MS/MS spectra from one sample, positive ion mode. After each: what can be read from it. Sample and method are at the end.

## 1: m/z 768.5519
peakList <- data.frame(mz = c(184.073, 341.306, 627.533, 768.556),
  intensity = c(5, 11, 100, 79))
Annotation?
Composition C43H79NO8P+; not identified further. Likely class: Glycerophospholipids. Retention time: 7.0 min.
Assigned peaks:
- 184.073 C5H15NO4P+
- 341.306 C21H41O3+
- 627.533 C41H71O4+
- 768.556 C43H79NO8P+ (precursor)

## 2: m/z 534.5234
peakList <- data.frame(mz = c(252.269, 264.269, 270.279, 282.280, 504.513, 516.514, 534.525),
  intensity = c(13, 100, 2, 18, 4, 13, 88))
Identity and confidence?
Composition C35H68NO2+; not identified further. Likely class: Sphingolipids. Retention time: 7.1 min.
Assigned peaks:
- 252.269 C17H34N+
- 264.269 C18H34N+
- 282.280 C18H36NO+
- 504.513 C34H66NO+ (CH2O lost)
- 516.514 C35H66NO+ (H2O lost)
- 534.525 C35H68NO2+ (precursor)

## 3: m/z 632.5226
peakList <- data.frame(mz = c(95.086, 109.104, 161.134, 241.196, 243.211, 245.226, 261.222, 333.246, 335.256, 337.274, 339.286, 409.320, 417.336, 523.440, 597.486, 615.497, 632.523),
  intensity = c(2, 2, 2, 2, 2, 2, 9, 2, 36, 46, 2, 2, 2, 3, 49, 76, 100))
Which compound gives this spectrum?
[M+NH4]+ of DG 18:2_18:3, C39H66O5 (rule-based lipid annotation). Retention time: 6.9 min.
Assigned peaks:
- 261.222 C18H29O+
- 335.256 C21H35O3+
- 337.274 C21H37O3+
- 597.486 C39H65O4+ (H2O + NH3 lost)
- 615.497 C39H67O5+ (NH3 lost)
- 632.523 C39H70NO5+ (precursor)

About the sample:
Species: Homo sapiens
Sample metadata: treatment: before acute exercise; method: QTOF positive mode; material: subcutaneous adipose tissue
Title: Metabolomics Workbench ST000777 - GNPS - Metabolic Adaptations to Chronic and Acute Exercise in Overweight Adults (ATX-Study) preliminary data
Tags: Metabolomics Workbench, ST000777, MS analysis
Accession: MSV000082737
